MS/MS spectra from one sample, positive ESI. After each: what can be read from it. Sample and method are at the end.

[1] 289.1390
large [>30%]: 72.081 [C4H10N+]	130.050 [C5H8NO3+ loss of C7H13NO3]	184.097 [C9H14NO3+ loss of C3H7NO3] | medium [5-30%]: 84.045 [C4H6NO+]	118.086 [C5H12NO2+ loss of C7H9NO4]	156.102 [C8H14NO2+ loss of C4H7NO4]	172.061 [C7H10NO4+ loss of C5H11NO2]	243.133 | small [<5%]: 138.091	183.113	221.181	247.129
ID: Ion C12H21N2O6+, likely [M+H]+ of C12H20N2O6; structure open. RT 182 s.
Ranked candidates for C12H20N2O6 [M+H]+: CC(=O)NC(CCC(=O)NC(C(=O)O)C(C)C)C(=O)O (in silico): 0.22; other: 0.78

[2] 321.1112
large [>30%]: 104.053 [C4H10NS+]	130.050 [C5H8NO3+ loss of C7H13NO3S] | medium [5-30%]: 56.050 [C3H6N+]	84.045 [C4H6NO+]	122.060 [C7H8NO+ loss of C5H13NO5S]	133.031 [C5H9O2S+ loss of C7H12N2O4]	150.058 [C5H12NO2S+ loss of C7H9NO4]	168.066 [C8H10NO3+ loss of C4H11NO3S]	170.063 [C8H12NOS+ loss of C4H9NO5]	216.068 [C9H14NO3S+ loss of C3H7NO3]	217.908	217.934	229.018	303.334 | small [<5%]: 61.014	77.914	86.061 [C4H8NO+]	102.055 [C4H8NO2+]	170.139	172.061 [C7H10NO4+ loss of C5H11NO2S]	179.799	208.071	220.274	228.977	246.978
ID: Ion C12H21N2O6S+, likely [M+H]+ of C12H20N2O6S; structure open. RT 189 s.
Ranked candidates for C12H20N2O6S [M+H]+: CSCCC(NC(=O)CCC(NC(C)=O)C(=O)O)C(=O)O (in silico): 0.22; other: 0.78

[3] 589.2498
large [>30%]: 120.081 [C8H10N+]	166.086 [C9H12NO2+]	295.129 [C14H19N2O5+] | medium [5-30%]: 73.885	84.045 [C4H6NO+]	87.042	104.058	130.049	186.091 [C12H12NO+]	191.030 [C5H7N2O6+]	214.883	222.975	232.095	278.103 [C14H16NO5+]
ID: Ion formula C28H37N4O10+; adduct and structure open. RT 193 s.
Ranked candidates for C14H18N2O5 [2M+H]+: Glutamylphenylalanine, NC(CCC(=O)NC(Cc1ccccc1)C(=O)O)C(=O)O: 0.30; other: 0.70

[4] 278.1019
large [>30%]: 103.054 [C8H7+ loss of C6H9NO5]	131.049 [C9H7O+ loss of C5H9NO4]	232.096 [C13H14NO3+ loss of CH2O2]	278.102 [C14H16NO5+ (precursor)] | medium [5-30%]: 107.049 [C7H7O+ loss of C7H9NO4]	120.081 [C8H10N+ loss of C6H6O5]	149.060 [C9H9O2+ loss of C5H7NO3]	186.091 [C12H12NO+ loss of C2H4O4] | small [<5%]: 79.055	85.029	130.050 [C5H8NO3+ loss of C9H8O2]
ID: Ion C14H16NO5+, likely [M+H]+ of C14H15NO5; structure open. Likely class: Carboxylic acids and derivatives. RT 196 s.
Ranked candidates: O=C(O)C1CCC(=O)N1C(Cc1ccccc1)C(=O)O as [M+H]+ (in silico): 0.17; 2-[[(1R)-1-carboxy-2-phenylethyl]amino]pentanedioic acid, O=C(O)CCC(NC(Cc1ccccc1)C(=O)O)C(=O)O as [M+H-H2O]+: 0.07; O=C(O)C1CC(=O)N(C(Cc2ccccc2)C(=O)O)C1 as [M+H]+: 0.05; CC(=CC(=O)O)C(=O)NC(Cc1ccccc1)C(=O)O as [M+H]+: 0.04; other: 0.67

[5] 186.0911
large [>30%]: 186.091 [C12H12NO+ (precursor)] | medium [5-30%]: 130.065 [C9H8N+ loss of C3H4O]	184.076 | small [<5%]: 93.007	102.004	142.065 [C10H8N+ loss of C2H4O]	143.073 [C10H9N+•]	143.085 [C11H11+ loss of HNCO]	156.081 [C11H10N+ loss of CH2O]	158.097 [C11H12N+ loss of CO]	167.120	168.081 [C12H10N+ loss of H2O]
ID: Precursor ion composition C12H12NO+; no structure assigned. Possibly an in-source product of scan 4. RT 199 s.

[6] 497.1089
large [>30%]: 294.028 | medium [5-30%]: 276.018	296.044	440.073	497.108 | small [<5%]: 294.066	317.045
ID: Ion C25H12F3N8O+; neutral C25H11F3N8O, RDBE 23; structure open. RT 199 s.

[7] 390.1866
large [>30%]: 84.045 [C4H6NO+]	86.097 [C5H12N+]	132.102 [C6H14NO2+] | medium [5-30%]: 86.060 [C4H8NO+]	102.055 [C4H8NO2+]	130.050 [C5H8NO3+]	142.050 [C6H8NO3+]	198.112 [C10H16NO3+ loss of C6H12N2O5]	244.118 [C11H18NO5+ loss of C5H10N2O3]	261.144 [C11H21N2O5+ loss of C5H7NO3] | small [<5%]: 168.066 [C8H10NO3+]	195.077	241.083 [C10H13N2O5+ loss of C6H15NO3]
ID: Ion C16H28N3O8+, likely [M+H]+ of C16H27N3O8; structure open. Likely class: Carboxylic acids and derivatives. RT 200 s.
Ranked candidates for C16H27N3O8 [M+H]+: CC(C)CC(NC(=O)CCC(NC(=O)CCC(N)C(=O)O)C(=O)O)C(=O)O (in silico): 0.19; other: 0.81

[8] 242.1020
large [>30%]: 84.045 [C4H6NO+ loss of C7H10O4]	86.097 [C5H12N+ loss of C6H4O5]	130.050 [C5H8NO3+ loss of C6H8O2]	196.097 [C10H14NO3+ loss of CH2O2]	242.102 [C11H16NO5+ (precursor)] | medium [5-30%]: 69.070 [C5H9+ loss of C6H7NO5]	95.049 [C6H7O+ loss of C5H9NO4]	112.039 [C5H6NO2+ loss of C6H10O3]	113.060 [C6H9O2+ loss of C5H7NO3]	128.035 [C5H6NO3+ loss of C6H10O2]	150.091 [C9H12NO+ loss of C2H4O4]	158.044 [C6H8NO4+ loss of C5H8O]	168.102 [C9H14NO2+ loss of C2H2O3]	178.086 [C10H12NO2+ loss of CH2O2 + H2O]	206.080 [C11H12NO3+ loss of 2 H2O]	224.276 | small [<5%]: 120.071
ID: Ion formula C11H16NO5+; adduct and structure open. RT 209 s.

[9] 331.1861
large [>30%]: 86.097 [C5H12N+]	154.086 [C8H12NO2+ loss of C7H15NO4]	244.117 [C11H18NO5+ loss of C4H9NO] | medium [5-30%]: 69.071 [C5H9+]	84.045 [C4H6NO+]	126.091 [C7H12NO+]	130.049 [C5H8NO3+]	132.102 [C6H14NO2+ loss of C9H13NO4]	198.112 [C10H16NO3+ loss of C5H11NO3]	200.092 [C9H14NO4+ loss of C6H13NO2] | small [<5%]: 77.032	82.955	88.076 [C4H10NO+]	89.012	156.065	166.863
ID: Ion C15H27N2O6+, likely [M+H]+ of C15H26N2O6; structure open. RT 212 s.

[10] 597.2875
large [>30%]: 70.066 [C4H8N+]	169.133 [C9H17N2O+] | medium [5-30%]: 197.128 [C10H17N2O2+]	344.181 [C15H26N3O6+]	351.166 [C16H23N4O5+] | small [<5%]: 72.081 [C4H10N+]	74.097	247.128 [C10H19N2O5+]	323.170
ID: Ion C26H41N6O10+, likely [M+H]+ of C26H40N6O10; structure open. RT 214 s.

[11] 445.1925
large [>30%]: 60.045 [C2H6NO+]	86.097 [C5H12N+]	134.045 [C4H8NO4+]	197.128 [C10H17N2O2+]	221.077 [C7H13N2O6+] | medium [5-30%]: 84.045 [C4H6NO+]	88.040 [C3H6NO2+]	203.066 [C7H11N2O5+]	225.123 [C11H17N2O3+]	312.155 [C14H22N3O5+ loss of C4H7NO4] | small [<5%]: 116.034 [C4H6NO3+]	129.066 [C5H9N2O2+]	157.060
ID: Ion C18H29N4O9+, likely [M+H]+ of C18H28N4O9; structure open. RT 215 s.
Ranked candidates for C18H28N4O9 [M+H]+: CC(C)CC(NC(=O)C1CCC(=O)N1)C(=O)NC(CO)C(=O)NC(CC(=O)O)C(=O)O (in silico): 0.17; CCC(C)C(NC(=O)C1CCC(=O)N1)C(=O)NC(CO)C(=O)NC(CC(=O)O)C(=O)O (in silico): 0.03; other: 0.80

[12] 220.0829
large [>30%]: 220.083 [C9H10N5O2+ (precursor)] | medium [5-30%]: 159.066 [C8H7N4+ loss of CH3NO2]	175.061 [C8H7N4O+ loss of CH3NO]	177.077 [C8H9N4O+ loss of HNCO]	185.046 [C9H5N4O+ loss of H2O + NH3]	192.088 [C8H10N5O+ loss of CO]	202.072 [C9H8N5O+ loss of H2O] | small [<5%]: 55.019	132.056 [C7H6N3+ loss of C2H4N2O2]	134.071 [C7H8N3+ loss of C2H2N2O2]	147.067 [C7H7N4+ loss of C2H3NO2]	150.066 [C7H8N3O+ loss of C2H2N2O]	152.081 [C7H10N3O+ loss of C2N2O]	157.051 [C8H5N4+ loss of CH5NO2]	160.050 [C8H6N3O+ loss of CH4N2O]	164.056 [C6H6N5O+ (*c1cnc2[nH]c(N)nc(=O)c2n1)]	165.041 [C6H5N4O2+ loss of C3H5N]	165.064	165.078 [C7H9N4O+ loss of C2HNO]	178.073 [C7H8N5O+ loss of C2H2O]	193.072 [C8H9N4O2+ loss of HCN]	203.056 [C9H7N4O2+ loss of NH3]
ID: [M+H]+ of C9H9N5O2; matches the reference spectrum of Nc1nc(=O)c2nc(C(=O)CC)cnc2[nH]1. Regioisomers cannot be ruled out by MS2. RT 222 s.

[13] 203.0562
large [>30%]: 105.045 [C6H5N2+ loss of C3H2N2O2]	132.056 [C7H6N3+ loss of C2HNO2]	160.050 [C8H6N3O+ loss of HNCO]	186.030	203.056 [C9H7N4O2+ (precursor)] | medium [5-30%]: 86.097	130.040 [C7H4N3+ loss of C2H3NO2]	158.034	171.055	185.046 [C9H5N4O+ loss of H2O] | small [<5%]: 185.131
ID: Ion formula C9H7N4O2+; adduct and structure open. RT 225 s.

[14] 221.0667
large [>30%]: 160.050 [C8H6N3O+ loss of CH3NO2]	186.030	203.056 [C9H7N4O2+ loss of H2O]	221.066 [C9H9N4O3+ (precursor)] | medium [5-30%]: 105.045 [C6H5N2+ loss of C3H4N2O3]	132.056 [C7H6N3+ loss of C2H3NO3]	165.041 [C6H5N4O2+ (*c1cnc2[nH]c(=O)[nH]c(=O)c2n1)]	185.046 [C9H5N4O+ loss of 2 H2O] | small [<5%]: 158.035	166.024 [C6H4N3O3+ loss of C3H5N]
ID: Level 2: 6-propionylpteridine-2,4(1H,3H)-dione | C9H8N4O3 | [M+H]+ | CCC(=O)c1cnc2[nH]c(=O)[nH]c(=O)c2n1 No standard was run, so an isomer is possible. RT 227 s.

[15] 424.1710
large [>30%]: 120.081 [C8H10N+]	166.086 [C9H12NO2+] | medium [5-30%]: 84.045 [C4H6NO+]	102.055 [C4H8NO2+]	130.049 [C5H8NO3+]	131.049 [C9H7O+]	186.090	232.095	278.102 [C14H16NO5+ loss of C5H10N2O3]	295.127 | small [<5%]: 149.060 [C9H9O2+]	213.965
ID: Ion C19H26N3O8+, likely [M+H]+ of C19H25N3O8; structure open. RT 231 s.
Ranked candidates for C19H25N3O8 [M+H]+: NC(CCC(=O)NC(CCC(=O)NC(Cc1ccccc1)C(=O)O)C(=O)O)C(=O)O (in silico): 0.17; NC(CCC(=O)NC(CCC(=O)O)C(=O)NC(Cc1ccccc1)C(=O)O)C(=O)O (in silico): 0.03; other: 0.80

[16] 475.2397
large [>30%]: 72.081 [C4H10N+]	84.045 [C4H6NO+]	118.086 [C5H12NO2+]	156.102 [C8H14NO2+]	184.097 [C9H14NO3+]	312.155 | medium [5-30%]: 70.066 [C4H8N+]	130.050 [C5H8NO3+]	137.107 [C8H13N2+]	138.091 [C8H12NO+]	183.113 [C9H15N2O2+]	223.071 [C10H11N2O4+]	229.119 [C10H17N2O4+]	241.081 [C10H13N2O5+]	247.130 [C10H19N2O5+]	294.145 [C14H20N3O4+ loss of C6H15NO5]	340.150 [C15H22N3O6+ loss of C5H13NO3]	358.161 [C15H24N3O7+ loss of C5H11NO2]	457.228 | small [<5%]: 102.118	119.014	194.824	218.226
ID: Ion C20H35N4O9+, likely [M+H]+ of C20H34N4O9; structure open. Likely class: Carboxylic acids and derivatives. RT 236 s.
Ranked candidates for C20H34N4O9 [M+H]+: CC(C)C(NC(=O)CCC(N)C(=O)NC(CCC(=O)NC(C(=O)O)C(C)C)C(=O)O)C(=O)O (in silico): 0.15; other: 0.85

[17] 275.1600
large [>30%]: 84.045 [C4H6NO+ loss of C8H17NO4]	100.112 [C6H14N+ loss of C6H9NO5]	146.117 [C7H16NO2+ loss of C5H7NO3] | medium [5-30%]: 130.050 [C5H8NO3+ loss of C7H15NO2]	212.128 [C11H18NO3+ loss of CH5NO2]	258.133 [C12H20NO5+ loss of NH3] | small [<5%]: 86.060 [C4H8NO+ loss of C8H15NO4]	142.050 [C6H8NO3+ loss of C6H15NO2]	275.159 [C12H23N2O5+ (precursor)]
ID: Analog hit: gamma-Glutamylleucine | CC(C)CC(NC(=O)CCC(N)C(=O)O)C(=O)O | [M+H]+ | delta +14.0157 | +CH2. Ion C12H23N2O5+, neutral C12H22N2O5. Suggests one more CH2 (methylated form or homolog). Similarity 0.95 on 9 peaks. RT 238 s.

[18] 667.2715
large [>30%]: 188.070 [C11H10NO2+] | medium [5-30%]: 84.045 [C4H6NO+]	130.050 [C5H8NO3+]	146.060 [C9H8NO+]	159.091 [C10H11N2+]	205.097 [C11H13N2O2+]	225.102 [C14H13N2O+]	334.139 [C16H20N3O5+]
ID: Ion formula C32H39N6O10+; adduct and structure open. RT 249 s.
Ranked candidates for C16H19N3O5 [2M+H]+: Golotimod, NC(CCC(=O)NC(Cc1c[nH]c2ccccc12)C(=O)O)C(=O)O: 0.30; other: 0.70

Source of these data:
Sample origin: Synechococcus elongatus
Acquired on: Q Exactive HF
Preparation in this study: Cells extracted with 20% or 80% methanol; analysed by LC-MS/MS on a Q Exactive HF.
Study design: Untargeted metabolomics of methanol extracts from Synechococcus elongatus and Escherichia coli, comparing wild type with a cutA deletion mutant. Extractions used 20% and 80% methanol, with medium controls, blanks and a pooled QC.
Extract: 20% methanol
Genotype: cutA knockout
Strain: PCC 7942
Data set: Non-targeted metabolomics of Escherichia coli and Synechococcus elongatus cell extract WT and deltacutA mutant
Tags: CutA, PII-like
